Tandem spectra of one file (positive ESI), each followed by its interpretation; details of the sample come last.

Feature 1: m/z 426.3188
ms2 = [(105.0702, 4), (119.0895, 4), (143.0911, 4), (145.1070, 10), (147.1167, 6, "C11H15+"), (159.1131, 11), (161.1323, 10, "C12H17+"), (171.1150, 5), (173.1297, 4), (185.1353, 5), (187.1133, 6, "C13H15O+"), (193.1221, 4, "C12H17O2+"), (211.1442, 6), (213.1404, 5), (213.1618, 7), (225.1677, 6), (227.1812, 8, "C17H23+ loss of C7H21NO5"), (229.2019, 4), (239.1809, 4), (251.1756, 5), (253.1966, 4), (319.2355, 24), (337.2566, 28, "C24H33O+ loss of H11NO4"), (337.2693, 4), (355.2621, 100, "C24H35O2+ loss of H9NO3"), (373.2756, 54, "C24H37O3+ loss of 2 H2O + NH3"), (373.3085, 5), (391.2874, 6, "C24H39O4+ loss of H2O + NH3")]
Assignment: The ion is C24H44NO5+. Estimated probability 0.99. Eluted at 313 s.

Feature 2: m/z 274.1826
ms2 = [(55.0573, 23), (61.0130, 10), (67.0562, 19), (69.0722, 42), (71.0520, 7), (79.0552, 18, "C6H7+ loss of C8H21NO2S"), (81.0713, 45, "C6H9+ loss of C8H19NO2S"), (85.0118, 18, "C4H5S+ loss of C10H23NO2"), (91.0550, 11, "C7H7+ loss of C7H21NO2S"), (93.0713, 13, "C7H9+ loss of C7H19NO2S"), (95.0865, 50, "C7H11+ loss of C7H17NO2S"), (105.0704, 13, "C8H9+ loss of C6H19NO2S"), (109.1009, 9, "C8H13+ loss of C6H15NO2S"), (119.0858, 29, "C9H11+ loss of C5H17NO2S"), (123.0802, 12, "C8H11O+ loss of C6H17NOS"), (127.0228, 19, "C6H7OS+ loss of C8H21NO"), (133.1008, 14, "C10H13+ loss of C4H15NO2S"), (135.1166, 12, "C10H15+ loss of C4H13NO2S"), (137.1323, 21, "C10H17+ loss of C4H11NO2S"), (145.0319, 13, "C6H9O2S+ loss of C8H19N"), (161.1326, 34, "C12H17+ loss of C2H11NO2S"), (169.1059, 100, "C10H17S+ loss of C4H11NO2"), (179.1462, 9), (183.1220, 18, "C11H19S+ loss of C3H9NO2"), (211.1163, 26, "C12H19OS+ loss of C2H9NO"), (229.1247, 59, "C12H21O2S+ loss of C2H7N"), (257.1577, 38, "C14H25O2S+ loss of NH3"), (274.1855, 7, "precursor")]
Assignment: The ion is C14H28NO2S+. Estimated probability 0.93. Eluted at 316 s.

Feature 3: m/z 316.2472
ms2 = [(57.0364, 3), (60.0839, 5), (85.0298, 100, "C4H5O2+"), (144.1010, 6), (155.1451, 8, "C10H19O+ loss of C7H15NO3"), (257.1748, 22, "C14H25O4+ loss of C3H9N"), (316.2486, 100, "precursor")]
Assignment: CAR 10:0, C17H33NO4, [M+H]+ (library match). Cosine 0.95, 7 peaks. Eluted at 316 s.

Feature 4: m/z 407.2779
ms2 = [(143.0849, 8, "C11H11+"), (145.1013, 8, "C11H13+"), (157.1000, 6), (159.1171, 7, "C12H15+"), (171.1159, 6), (183.1158, 7), (185.1316, 5, "C14H17+"), (195.1181, 5), (197.1316, 13, "C15H17+"), (199.1487, 11, "C15H19+"), (209.1284, 7), (211.1509, 5), (213.1648, 12, "C16H21+ loss of C8H18O5"), (225.1613, 8), (227.1432, 6), (231.1773, 5, "C16H23O+ loss of C8H16O4"), (235.1500, 6), (243.1390, 26), (271.1705, 8), (285.1871, 6), (307.2422, 39, "C23H31+ loss of CH8O5"), (317.2322, 8, "C17H33O5+ loss of C7H6"), (325.2524, 5, "C23H33O+ loss of CH6O4"), (335.2364, 32, "C24H31O+ loss of H8O4"), (353.2495, 100, "C24H33O2+ loss of 3 H2O"), (371.2631, 32), (389.2711, 15, "C24H37O4+ loss of H2O"), (407.2799, 8, "precursor")]
Assignment: C24H38O5, seen as [M+H]+. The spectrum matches 3-alpha-7-beta-12-keto, CC(CCC(=O)O)C1CCC2C3C(O)CC4CC(O)CCC4(C)C3CC(=O)C12C (MSI level 2). Eluted at 316 s.

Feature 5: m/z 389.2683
ms2 = [(95.0885, 8), (119.0848, 8, "C9H11+"), (143.0848, 10, "C11H11+"), (145.1016, 8, "C11H13+"), (157.0986, 14), (159.1144, 13), (169.1024, 8, "C13H13+"), (171.1158, 8), (183.1172, 11, "C14H15+"), (195.1169, 8, "C15H15+ loss of C9H22O4"), (197.1324, 12, "C15H17+ loss of C9H20O4"), (199.1445, 14), (209.1312, 15), (211.1475, 9, "C16H19+ loss of C8H18O4"), (213.1679, 11), (235.1491, 12), (243.1378, 11, "C16H19O2+ loss of C8H18O2"), (245.1548, 12, "C16H21O2+ loss of C8H16O2"), (253.1534, 8), (261.1686, 8), (271.1659, 12), (291.2032, 8), (297.1822, 8), (317.2263, 30, "C24H29+ loss of H8O4"), (335.2378, 65, "C24H31O+ loss of 3 H2O"), (353.2485, 100, "C24H33O2+ loss of 2 H2O"), (371.2563, 36), (389.2651, 21)]
Assignment: The ion is C24H37O4+. Likely class: Steroids and steroid derivatives. Estimated probability 1.00. Possibly an in-source product of scan 4. Eluted at 318 s.

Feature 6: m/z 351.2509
ms2 = [(79.0571, 17), (93.0722, 21), (107.0875, 27), (109.1012, 17, "C8H13+"), (119.0863, 29, "C9H11+"), (121.1010, 19, "C9H13+"), (131.0873, 22, "C10H11+"), (133.1019, 29, "C10H13+"), (135.1175, 20, "C10H15+"), (143.0861, 16, "C11H11+"), (145.1017, 22, "C11H13+"), (147.1178, 27, "C11H15+"), (157.1027, 17, "C12H13+ loss of C9H22O4"), (159.1140, 28), (161.1327, 21, "C12H17+ loss of C9H18O4"), (171.1171, 26, "C13H15+ loss of C8H20O4"), (173.1321, 22, "C13H17+ loss of C8H18O4"), (187.1479, 17, "C14H19+ loss of C7H16O4"), (199.1466, 24), (223.1470, 21), (227.1816, 16), (255.2122, 53, "C19H27+ loss of C2H8O4"), (269.2245, 16), (273.2226, 62, "C19H29O+ loss of C2H6O3"), (279.2122, 19), (297.2212, 89, "C21H29O+ loss of 3 H2O"), (315.2328, 100, "C21H31O2+ loss of 2 H2O"), (333.2452, 68, "C21H33O3+ loss of H2O")]
Assignment: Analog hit: aphidicolin | CC1(CO)C(O)CCC2(C)C1CCC1CC3CC12CCC3(O)CO | [M+H-H2O]+ | delta +30.0106 | +CH2O. Ion formula C21H35O4+. The formula is firmer than the structure. Eluted at 322 s.

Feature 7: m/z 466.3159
ms2 = [(145.1037, 4), (158.0814, 5, "C7H12NO3+ (piece *C(C)CCC(=O)NCC(=O)O)"), (159.1161, 3, "C12H15+"), (171.1173, 3, "C13H15+"), (185.1329, 3, "C14H17+"), (199.1487, 7, "C15H19+"), (209.1331, 13, "C16H17+"), (211.1478, 5, "C16H19+"), (213.1653, 5, "C16H21+"), (223.1469, 4), (225.1644, 4, "C17H21+"), (227.1421, 9, "C16H19O+"), (227.1807, 5, "C17H23+"), (241.1973, 4, "C18H25+"), (319.2442, 24, "C24H31+ loss of C2H13NO6"), (337.2519, 46, "C24H33O+ loss of C2H11NO5"), (377.2619, 3), (412.2844, 100, "C26H38NO3+ loss of 3 H2O"), (430.3000, 22, "C26H40NO4+ loss of 2 H2O"), (448.2952, 3), (466.3203, 7, "precursor")]
Assignment: Neutral formula C26H43NO6 ([M+H]+); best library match glycocholic acid, SMILES CC(CCC(=O)NCC(=O)O)C1CCC2C3C(O)CC4CC(O)CCC4(C)C3CC(O)C12C. Eluted at 324 s.

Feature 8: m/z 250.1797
ms2 = [(77.0400, 12, "C6H5+ loss of C9H19NO2"), (79.0570, 16), (80.9734, 12), (81.0693, 12, "C6H9+ loss of C9H15NO2"), (91.0568, 20), (98.9851, 33), (105.0715, 5, "C8H9+ loss of C7H15NO2"), (107.0889, 20), (115.0591, 9), (117.0673, 21), (120.0837, 5), (128.0679, 9), (129.0644, 6), (129.0712, 19, "C10H9+ loss of C5H15NO2"), (130.0795, 10), (131.0858, 31, "C10H11+ loss of C5H13NO2"), (133.1051, 8), (143.0856, 14), (145.0993, 58), (159.1160, 30), (165.0225, 13), (173.1314, 9), (187.1482, 100, "C14H19+ loss of CH5NO2"), (197.1347, 19, "C15H17+ loss of 2 H2O + NH3"), (208.0325, 10), (215.1352, 6), (233.1417, 9), (233.1562, 34, "C15H21O2+ loss of NH3")]
Assignment: The ion is C15H24NO2+. Estimated probability 1.00. Eluted at 334 s.

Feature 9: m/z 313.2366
ms2 = [(55.0589, 8), (61.0425, 8), (67.0573, 13), (71.0877, 10), (79.0581, 10), (81.0720, 9), (91.0550, 12, "C7H7+"), (93.0711, 14, "C7H9+"), (95.0866, 9, "C7H11+"), (97.0656, 8, "C6H9O+"), (99.0825, 11), (105.0729, 8), (109.1030, 7, "C8H13+"), (123.1145, 7), (125.0952, 10), (133.0990, 12), (135.1165, 7, "C10H15+ loss of C8H18O4"), (141.1296, 45), (145.1010, 7, "C11H13+ loss of C7H20O4"), (149.0259, 8), (159.1152, 12), (161.1315, 12), (163.1125, 23, "C11H15O+ loss of C7H18O3"), (165.1297, 13), (169.1236, 12, "C10H17O2+ loss of C8H16O2"), (259.2053, 13, "C18H27O+ loss of 3 H2O"), (277.2178, 53, "C18H29O2+ loss of 2 H2O"), (295.2300, 100, "C18H31O3+ loss of H2O")]
Assignment: The ion is C18H33O4+. Estimated probability 1.00. Eluted at 334 s.

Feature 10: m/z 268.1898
ms2 = [(67.0549, 10, "C5H7+"), (79.0566, 8), (81.0747, 7), (91.0548, 15, "C7H7+ loss of C8H19NO3"), (93.0707, 16, "C7H9+ loss of C8H17NO3"), (95.0889, 10), (105.0679, 10), (107.0866, 11, "C8H11+ loss of C7H15NO3"), (109.0868, 4), (115.0527, 6), (117.0710, 15, "C9H9+ loss of C6H17NO3"), (119.0880, 8), (125.0599, 5, "C7H9O2+ loss of C8H17NO"), (131.0853, 35, "C10H11+ loss of C5H15NO3"), (133.0998, 4), (142.0894, 5), (143.0902, 8), (144.0932, 8), (145.1002, 70), (158.1066, 5), (159.1168, 41, "C12H15+ loss of C3H11NO3"), (177.0942, 9), (187.1481, 99, "C14H19+ loss of CH7NO3"), (188.1525, 5), (215.1413, 10), (233.1541, 100, "C15H21O2+ loss of H2O + NH3"), (233.8594, 4), (250.1662, 5)]
Assignment: Likely formula C15H22O3 ([M+NH4]+, ion C15H26NO3+). Estimated probability 0.99. Eluted at 335 s.
Candidates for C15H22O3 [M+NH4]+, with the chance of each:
- Hydroxyvalerenic Acid, CC(=CC1CCC(C)C2C1=C(C)CC2O)C(=O)O (0.10)
- none of these (0.90)

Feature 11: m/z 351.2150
ms2 = [(81.0346, 28, "C5H5O+"), (91.0546, 18, "C7H7+"), (95.0493, 17, "C6H7O+"), (105.0723, 14), (107.0498, 12, "C7H7O+"), (115.0541, 13, "C9H7+"), (119.0866, 16, "C9H11+"), (129.0694, 18, "C10H9+"), (131.0841, 15), (133.0652, 13, "C9H9O+"), (133.1028, 16, "C10H13+"), (135.0818, 14, "C9H11O+"), (137.0967, 11, "C9H13O+"), (145.0648, 22, "C10H9O+"), (149.0595, 16, "C9H9O2+"), (151.1120, 83, "C10H15O+"), (157.1017, 15, "C12H13+ loss of C8H18O5"), (159.1184, 15, "C12H15+ loss of C8H16O5"), (167.0746, 12), (171.1212, 12), (173.0955, 11, "C12H13O+ loss of C8H18O4"), (175.1075, 11), (269.2288, 18), (273.1804, 12), (315.2000, 20), (333.2033, 34), (333.2474, 22), (351.2158, 100, "precursor")]
Assignment: The ion is C20H31O5+. Estimated probability 0.98. Eluted at 336 s.

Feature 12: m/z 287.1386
ms2 = [(128.0497, 100, "C9H6N+ loss of C7H13NO3"), (146.0596, 3), (156.0438, 12, "C10H6NO+ loss of C6H13NO2"), (173.0708, 12, "C10H9N2O+ loss of C6H10O2"), (185.0752, 3), (223.1221, 12, "C15H15N2+ loss of CH2O2 + H2O"), (241.1338, 46, "C15H17N2O+ loss of CH2O2"), (287.1425, 6, "precursor")]
Assignment: The ion is C16H19N2O3+. Estimated probability 1.00. Eluted at 339 s.

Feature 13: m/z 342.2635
ms2 = [(60.0828, 4), (85.0302, 71, "C4H5O2+"), (95.0854, 2), (121.1023, 3, "C9H13+"), (144.1038, 5, "C7H14NO2+ loss of C12H22O2"), (163.1481, 7, "C12H19+ loss of C7H17NO4"), (181.1584, 5, "C12H21O+ loss of C7H15NO3"), (283.1916, 15, "C16H27O4+ loss of C3H9N"), (342.2656, 100, "precursor")]
Assignment: CAR 12:1, C19H35NO4, [M+H]+; acylcarnitine by its class-specific fragments. Eluted at 341 s.

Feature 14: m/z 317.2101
ms2 = [(91.0560, 30, "C7H7+"), (105.0715, 21, "C8H9+"), (115.0544, 26, "C9H7+"), (117.0723, 22), (119.0860, 26, "C9H11+ loss of C11H18O3"), (128.0641, 34), (129.0708, 39, "C10H9+ loss of C10H20O3"), (131.0856, 20, "C10H11+ loss of C10H18O3"), (135.0816, 19, "C9H11O+ loss of C11H18O2"), (141.0705, 35, "C11H9+ loss of C9H20O3"), (143.0887, 29), (147.0812, 18, "C10H11O+ loss of C10H18O2"), (155.0870, 38, "C12H11+ loss of C8H18O3"), (157.0643, 18, "C11H9O+ loss of C9H20O2"), (157.0999, 19), (167.0859, 41, "C13H11+ loss of C7H18O3"), (169.0988, 18), (173.0979, 18, "C12H13O+ loss of C8H16O2"), (173.1321, 18, "C13H17+ loss of C7H12O3"), (183.1190, 26, "C14H15+ loss of C6H14O3"), (185.0962, 33, "C13H13O+ loss of C7H16O2"), (187.1095, 20), (201.1270, 19, "C14H17O+ loss of C6H12O2"), (215.1459, 26), (271.2049, 26, "C19H27O+ loss of CH2O2"), (281.1857, 31), (299.2031, 100, "C20H27O2+ loss of H2O"), (317.2137, 83, "precursor")]
Assignment: The ion is C20H29O3+. Estimated probability 1.00. Eluted at 344 s.

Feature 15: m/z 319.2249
ms2 = [(79.0554, 37, "C6H7+"), (91.0540, 52, "C7H7+"), (95.0859, 23, "C7H11+"), (105.0711, 38, "C8H9+"), (107.0850, 26, "C8H11+"), (115.0555, 30, "C9H7+"), (117.0685, 22), (119.0858, 31, "C9H11+"), (128.0610, 25), (129.0701, 46, "C10H9+ loss of C10H22O3"), (131.0854, 40, "C10H11+ loss of C10H20O3"), (133.1006, 37, "C10H13+ loss of C10H18O3"), (135.0831, 30), (143.0851, 37, "C11H11+ loss of C9H20O3"), (147.0809, 31, "C10H11O+ loss of C10H20O2"), (157.0993, 44), (159.1178, 24, "C12H15+ loss of C8H16O3"), (161.0964, 35, "C11H13O+ loss of C9H18O2"), (171.1152, 43), (199.1137, 37), (199.1470, 34), (217.1573, 24), (255.2095, 26), (273.2194, 29), (283.2011, 33), (291.2267, 24), (301.2178, 100, "C20H29O2+ loss of H2O"), (319.2243, 43, "precursor")]
Assignment: The ion is C20H31O3+. Estimated probability 1.00. Eluted at 344 s.

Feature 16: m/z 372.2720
ms2 = [(67.0571, 12), (79.0554, 23, "C6H7+"), (81.0716, 17, "C6H9+"), (91.0547, 39, "C7H7+"), (93.0713, 19, "C7H9+"), (105.0709, 24, "C8H9+"), (117.0714, 35, "C9H9+"), (119.0858, 28, "C9H11+"), (128.0616, 20), (131.0870, 32, "C10H11+"), (133.1017, 54, "C10H13+"), (135.0813, 17, "C9H11O+"), (137.0612, 16, "C8H9O2+"), (143.0854, 40, "C11H11+"), (145.1010, 15, "C11H13+"), (147.0811, 24, "C10H11O+"), (157.1066, 15), (159.1175, 15, "C12H15+"), (161.0964, 61, "C11H13O+"), (165.0925, 12, "C10H13O2+"), (179.1079, 33, "C11H15O2+ loss of C9H23NO3"), (191.1439, 13, "C13H19O+ loss of C7H19NO4"), (199.1101, 17), (217.1572, 16), (265.1982, 18), (283.2073, 29, "C20H27O+ loss of H11NO4"), (301.2169, 100, "C20H29O2+ loss of H9NO3"), (319.2222, 20)]
Assignment: Likely formula C20H34O5 ([M+NH4]+, ion C20H38NO5+). Estimated probability 0.91. Eluted at 345 s.
Candidates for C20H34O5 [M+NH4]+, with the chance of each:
- 13,14-dihydro-15-keto-PGF2alpha (LMFA03010027), CCCCCC(=O)CCC1C(O)CC(O)C1CC=CCCCC(=O)O (0.34)
- none of these (0.66)

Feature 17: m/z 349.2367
ms2 = [(121.1033, 6), (133.1002, 4), (145.1021, 5, "C11H13+"), (157.1001, 3), (159.1172, 6, "C12H15+ loss of C9H18O4"), (173.1298, 5), (183.1192, 4), (197.1318, 4), (215.1462, 5), (241.1969, 4), (243.1782, 4), (253.1918, 4), (267.2123, 6, "C20H27+ loss of CH6O4"), (271.2083, 10, "C19H27O+ loss of C2H6O3"), (275.1650, 30, "C17H23O3+ loss of C4H10O"), (285.2219, 8, "C20H29O+ loss of CH2O2 + H2O"), (313.2168, 4), (331.2280, 100, "C21H31O3+ loss of H2O"), (349.2382, 54, "precursor")]
Assignment: Likely formula C21H32O4 ([M+H]+, ion C21H33O4+). Estimated probability 0.90. Eluted at 345 s.
Candidates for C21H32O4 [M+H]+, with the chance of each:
- CC(=O)C1(O)CCC2C3CCC4CC(O)CCC4(C)C3C(=O)CC21C (0.20)
- Alfadolone, CC12CC(=O)C3C(CCC4CC(O)CCC43C)C1CCC2C(=O)CO (0.04)
- none of these (0.76)

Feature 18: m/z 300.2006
ms2 = [(55.0574, 11), (67.0567, 23), (69.0719, 14), (77.0409, 25, "C3H9S+"), (79.0563, 68), (81.0717, 31), (83.0512, 10), (91.0560, 34, "C7H7+"), (93.0718, 89), (95.0867, 18, "C7H11+"), (105.0714, 12, "C8H9+ loss of C8H21NO2S"), (107.0867, 45, "C8H11+ loss of C8H19NO2S"), (109.1023, 8, "C8H13+ loss of C8H17NO2S"), (119.0862, 9, "C9H11+ loss of C7H19NO2S"), (121.1020, 44, "C9H13+ loss of C7H17NO2S"), (123.1176, 8, "C9H15+ loss of C7H15NO2S"), (131.0859, 11, "C10H11+ loss of C6H19NO2S"), (135.0810, 16, "C9H11O+ loss of C7H19NOS"), (135.1175, 8, "C10H15+ loss of C6H15NO2S"), (139.0757, 8, "C8H11O2+ loss of C8H19NS"), (145.1014, 10, "C11H13+ loss of C5H17NO2S"), (149.0963, 11, "C10H13O+ loss of C6H17NOS"), (161.1334, 16, "C12H17+ loss of C4H13NO2S"), (163.1489, 100, "C12H19+ loss of C4H11NO2S"), (187.1489, 16, "C14H19+ loss of C2H11NO2S"), (205.1595, 16, "C14H21O+ loss of C2H9NOS"), (223.1665, 15), (283.1733, 40, "C16H27O2S+ loss of NH3")]
Assignment: The ion is C16H30NO2S+. Estimated probability 0.93. Eluted at 349 s.

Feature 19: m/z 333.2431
ms2 = [(93.0702, 15, "C7H9+"), (95.0853, 16, "C7H11+"), (105.0697, 21, "C8H9+"), (107.0860, 25, "C8H11+"), (109.1016, 12, "C8H13+"), (119.0852, 23, "C9H11+"), (121.1023, 22, "C9H13+"), (131.0840, 13), (133.1016, 18, "C10H13+"), (135.1172, 18, "C10H15+ loss of C11H18O3"), (143.0857, 14, "C11H11+ loss of C10H22O3"), (145.1010, 13, "C11H13+ loss of C10H20O3"), (147.1183, 44, "C11H15+ loss of C10H18O3"), (159.1161, 15, "C12H15+ loss of C9H18O3"), (161.1324, 13), (171.1176, 14, "C13H15+ loss of C8H18O3"), (173.1331, 19, "C13H17+ loss of C8H16O3"), (175.1483, 14), (183.1178, 12, "C14H15+ loss of C7H18O3"), (187.1513, 23), (197.1272, 13), (199.1455, 16), (253.1941, 19), (255.2124, 43, "C19H27+ loss of C2H6O3"), (271.2044, 12), (273.2257, 22), (297.2223, 54, "C21H29O+ loss of 2 H2O"), (315.2314, 100, "C21H31O2+ loss of H2O")]
Assignment: Tentative: Alfaxalone (C21H32O3, [M+H]+), CC(=O)C1CCC2C3CCC4CC(O)CCC4(C)C3C(=O)CC12C, or a close isomer. Eluted at 350 s.

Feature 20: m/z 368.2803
ms2 = [(95.0852, 5, "C7H11+"), (105.0708, 5, "C8H9+"), (107.0860, 5, "C8H11+"), (119.0857, 9, "C9H11+"), (121.1013, 6, "C9H13+"), (131.0862, 4, "C10H11+"), (133.1014, 7, "C10H13+"), (145.1009, 6, "C11H13+"), (147.1182, 13, "C11H15+"), (149.1317, 5, "C11H17+"), (157.1014, 4, "C12H13+"), (159.1159, 7), (161.1327, 5, "C12H17+"), (171.1178, 5, "C13H15+ loss of C8H23NO4"), (173.1328, 8, "C13H17+ loss of C8H21NO4"), (175.1499, 5, "C13H19+ loss of C8H19NO4"), (185.1335, 5, "C14H17+ loss of C7H21NO4"), (187.1494, 5, "C14H19+ loss of C7H19NO4"), (223.1478, 4), (253.1955, 7, "C19H25+ loss of C2H13NO4"), (255.2097, 15, "C19H27+ loss of C2H11NO4"), (271.2032, 5), (273.2214, 14, "C19H29O+ loss of C2H9NO3"), (279.2111, 5, "C21H27+ loss of H11NO4"), (297.2200, 39, "C21H29O+ loss of H9NO3"), (315.2321, 100, "C21H31O2+ loss of 2 H2O + NH3"), (333.2442, 74, "C21H33O3+ loss of H2O + NH3"), (351.2529, 9, "C21H35O4+ loss of NH3")]
Assignment: Likely formula C21H34O4 ([M+NH4]+, ion C21H38NO4+). Estimated probability 0.97. Eluted at 350 s.
Candidates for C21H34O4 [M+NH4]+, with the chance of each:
- CC(=O)C1CCC2(O)C3CCC4CC(O)CCC4(C)C3(O)CCC12C (0.12)
- 3alpha,20alpha,21-Trihydroxy-5beta-pregnane-11-one, CC12CC(=O)C3C(CCC4CC(O)CCC43C)C1CCC2C(O)CO (0.11)
- Pregnanetriolone, CC(O)C1(O)CCC2C3CCC4CC(O)CCC4(C)C3C(=O)CC21C (0.07)
- CC(=O)C1CCC2C3CCC4CC(O)CCC4(C)C3C(O)C(O)C12C (0.03)
- none of these (0.67)

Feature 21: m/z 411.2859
ms2 = [(107.0871, 5, "C8H11+"), (119.0839, 6), (133.1009, 7, "C10H13+"), (145.1001, 5), (147.1160, 13), (159.1183, 8, "C12H15+"), (161.1326, 7, "C12H17+"), (171.1180, 6, "C13H15+"), (173.1327, 7, "C13H17+"), (175.1484, 6, "C13H19+"), (183.1178, 4, "C14H15+"), (185.1313, 7), (187.1472, 7), (199.1523, 5), (223.1487, 4, "C17H19+ loss of C5H20N2O5"), (227.1797, 5), (241.1590, 6), (253.1938, 5, "C14H25N2O2+ loss of C8H14O3"), (255.2113, 20, "C19H27+ loss of C3H12N2O5"), (259.1717, 5), (271.2050, 4), (273.2229, 14, "C19H29O+ loss of C3H10N2O4"), (279.2115, 8, "C21H27+ loss of CH12N2O5"), (297.2190, 40, "C16H29N2O3+ loss of C6H10O2"), (315.2332, 100, "C21H31O2+ loss of CH8N2O3"), (333.2426, 75), (351.2526, 11, "C21H35O4+ loss of CH4N2O"), (358.2772, 10)]
Assignment: The ion is C22H39N2O5+. This ion alone may not settle the call. Estimated probability 0.92. Eluted at 350 s.

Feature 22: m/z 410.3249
ms2 = [(95.0859, 5, "C7H11+"), (121.1006, 11, "C9H13+"), (133.1007, 7, "C10H13+"), (135.1163, 10, "C10H15+"), (143.0851, 4, "C11H11+"), (145.1006, 6, "C11H13+"), (147.1144, 7), (149.1320, 4, "C11H17+"), (159.1199, 5), (161.1323, 15, "C12H17+"), (171.1165, 5, "C13H15+"), (185.1344, 5, "C14H17+"), (187.1482, 5, "C14H19+"), (215.1832, 9), (221.1510, 5), (229.1559, 6), (235.1682, 6, "C15H23O2+ loss of C9H21NO2"), (243.1660, 5), (247.1707, 9), (275.1954, 6), (321.2570, 8, "C24H33+ loss of H11NO4"), (339.2664, 17), (339.2839, 7), (356.2688, 26), (357.2774, 100, "C24H37O2+ loss of 2 H2O + NH3"), (357.8756, 4), (374.2691, 8), (392.3163, 23, "C24H42NO3+ loss of H2O")]
Assignment: The ion is C24H44NO4+. Estimated probability 1.00. Eluted at 358 s.

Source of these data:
Source: Homo sapiens
Acquired on: Q-Tof Premier
Study design: Serum metabolomics of human samples analysed by LC-MS on a Q-Tof Premier.
This injection: method: Q-Tof Premier; material: serum
Dataset: serum metabolomics
